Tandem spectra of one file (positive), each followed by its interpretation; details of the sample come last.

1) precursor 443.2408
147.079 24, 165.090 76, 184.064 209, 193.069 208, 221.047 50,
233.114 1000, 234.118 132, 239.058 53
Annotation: The ion is C24H36NaO6+. tR 4.9 min.
Peak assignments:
m/z 165.090 C10H13O2+
m/z 193.069 C7H13O6+

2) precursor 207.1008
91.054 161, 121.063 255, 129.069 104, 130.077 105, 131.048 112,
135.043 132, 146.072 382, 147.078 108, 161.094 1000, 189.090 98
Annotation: C12H15O3+; most likely C12H14O3 as [M+H]+. No structure assigned. tR 5.1 min.
Peak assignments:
m/z 91.054 C7H7+
m/z 121.063 C8H9O+ loss of C4H6O2
m/z 129.069 C10H9+ loss of C2H6O3
m/z 131.048 C9H7O+ loss of C3H8O2
m/z 135.043 C8H7O2+ loss of C4H8O
m/z 147.078 C10H11O+ loss of C2H4O2
m/z 161.094 C11H13O+ loss of CH2O2
m/z 189.090 C12H13O2+ loss of H2O
Possible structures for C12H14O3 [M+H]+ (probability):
5-(4-methoxyphenyl)-4-methyloxolan-2-one, COc1ccc(C2OC(=O)CC2C)cc1: 20%
4-(4-methoxyphenyl)-4-methyloxolan-2-one, COc1ccc(C2(C)COC(=O)C2)cc1: 6%
5-(3-methoxyphenyl)-4-methyloxolan-2-one, COc1cccc(C2OC(=O)CC2C)c1: 3%
4-(3-methoxyphenyl)-4-methyloxolan-2-one, COc1cccc(C2(C)COC(=O)C2)c1: 3%
COc1ccc(C2CC(=O)OC2C)cc1 (in silico): 3%
something else: 65%

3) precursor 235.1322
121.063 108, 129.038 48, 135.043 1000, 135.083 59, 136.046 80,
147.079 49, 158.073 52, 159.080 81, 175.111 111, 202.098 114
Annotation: C14H19O3+; most likely C14H18O3 as [M+H]+. No structure assigned. tR 5.6 min.
Peak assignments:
m/z 121.063 C8H9O+
m/z 135.043 C8H7O2+
m/z 147.079 C10H11O+ loss of C4H8O2
m/z 159.080 C11H11O+ loss of C3H8O2
m/z 175.111 C12H15O+ loss of C2H4O2
Possible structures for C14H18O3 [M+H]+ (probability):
1-(4-methoxyphenyl)heptane-1,6-dione, COc1ccc(C(=O)CCCCC(C)=O)cc1: 14%
something else: 86%

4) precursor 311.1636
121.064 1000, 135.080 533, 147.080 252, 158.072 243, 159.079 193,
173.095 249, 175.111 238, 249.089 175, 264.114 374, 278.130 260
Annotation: The ion is C20H23O3+. tR 5.6 min.
Peak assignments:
m/z 121.064 C8H9O+
m/z 135.080 C9H11O+
m/z 147.080 C10H11O+
m/z 159.079 C11H11O+
m/z 173.095 C12H13O+
m/z 175.111 C12H15O+
m/z 249.089 C17H13O2+ loss of C3H10O

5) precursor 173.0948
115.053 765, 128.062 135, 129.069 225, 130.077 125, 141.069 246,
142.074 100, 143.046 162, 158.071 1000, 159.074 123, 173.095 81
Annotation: The ion is C12H13O+. tR 5.7 min.
Peak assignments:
m/z 115.053 C9H7+ loss of C3H6O
m/z 129.069 C10H9+ loss of C2H4O
m/z 141.069 C11H9+ loss of CH4O
m/z 173.095 precursor

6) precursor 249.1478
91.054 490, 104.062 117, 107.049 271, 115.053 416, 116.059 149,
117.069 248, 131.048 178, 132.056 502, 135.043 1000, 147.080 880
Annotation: C15H21O3+; most likely C15H20O3 as [M+H]+. No structure assigned. tR 5.9 min.
Peak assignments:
m/z 91.054 C7H7+
m/z 107.049 C7H7O+
m/z 115.053 C9H7+
m/z 117.069 C9H9+
m/z 131.048 C9H7O+
m/z 135.043 C8H7O2+
m/z 147.080 C10H11O+
Possible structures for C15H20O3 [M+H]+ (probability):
3-(4-methoxyphenyl)prop-2-enyl 3-methylbutanoate, COc1ccc(C=CCOC(=O)CC(C)C)cc1: 14%
something else: 86%

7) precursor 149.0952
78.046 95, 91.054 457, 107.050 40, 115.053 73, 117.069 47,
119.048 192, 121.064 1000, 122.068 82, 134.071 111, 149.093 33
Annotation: The ion is C10H13O+. tR 6.1 min.
Peak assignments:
m/z 91.054 C7H7+ loss of C3H6O
m/z 107.050 C7H7O+ loss of C3H6
m/z 115.053 C9H7+ loss of CH6O
m/z 117.069 C9H9+ loss of CH4O
m/z 119.048 C8H7O+ loss of C2H6
m/z 121.064 C8H9O+ loss of C2H4
Possible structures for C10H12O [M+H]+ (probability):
Anethole, CC=Cc1ccc(OC)cc1: 21%
something else: 79%

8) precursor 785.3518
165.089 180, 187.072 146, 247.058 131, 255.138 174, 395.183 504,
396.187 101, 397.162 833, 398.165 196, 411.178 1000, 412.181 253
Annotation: Unassigned. tR 6.3 min.

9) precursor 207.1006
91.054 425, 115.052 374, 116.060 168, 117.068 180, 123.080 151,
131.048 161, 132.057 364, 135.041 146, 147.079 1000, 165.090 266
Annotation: Level 3: related to the [M+H-H2O]+ ion of erythro anethole glycol, COc1ccc(C(O)C(C)O)cc1, with +C2H2O (+42.0106 Da). That gives C12H15O3+. Reads as an acetyl group added. The scaffold is a hypothesis. tR 6.4 min.
Peak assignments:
m/z 91.054 C7H7+
m/z 115.052 C9H7+ loss of C3H8O3
m/z 117.068 C9H9+ loss of C3H6O3
m/z 123.080 C8H11O+ loss of C4H4O2
m/z 131.048 C9H7O+ loss of C3H8O2
m/z 135.041 C8H7O2+ loss of C4H8O
m/z 147.079 C10H11O+ loss of C2H4O2
m/z 165.090 C10H13O2+ loss of C2H2O

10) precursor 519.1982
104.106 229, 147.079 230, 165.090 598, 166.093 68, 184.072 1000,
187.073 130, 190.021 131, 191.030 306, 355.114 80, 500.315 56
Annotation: Unknown. tR 6.5 min.

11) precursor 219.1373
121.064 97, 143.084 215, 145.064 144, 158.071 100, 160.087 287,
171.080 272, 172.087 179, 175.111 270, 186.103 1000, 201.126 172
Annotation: The ion is C14H19O2+. tR 6.5 min.
Peak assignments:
m/z 121.064 C8H9O+ loss of C6H10O
m/z 143.084 C11H11+ loss of C3H8O2
m/z 145.064 C10H9O+ loss of C4H10O
m/z 171.080 C12H11O+ loss of C2H8O
m/z 175.111 C12H15O+ loss of C2H4O
m/z 201.126 C14H17O+ loss of H2O

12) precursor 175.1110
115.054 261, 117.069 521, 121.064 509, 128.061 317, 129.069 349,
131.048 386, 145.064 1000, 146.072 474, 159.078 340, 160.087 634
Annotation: The ion is C12H15O+. tR 6.6 min.
Peak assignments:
m/z 115.054 C9H7+ loss of C3H8O
m/z 117.069 C9H9+ loss of C3H6O
m/z 121.064 C8H9O+ loss of C4H6
m/z 129.069 C10H9+ loss of C2H6O
m/z 131.048 C9H7O+ loss of C3H8
m/z 145.064 C10H9O+ loss of C2H6
m/z 159.078 C11H11O+ loss of CH4

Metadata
Source given for the study: food metagenome
MS platform: maXis
Run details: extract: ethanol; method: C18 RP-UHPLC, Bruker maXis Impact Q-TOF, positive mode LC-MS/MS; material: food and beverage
Study: Global Foodomics dataset 3500
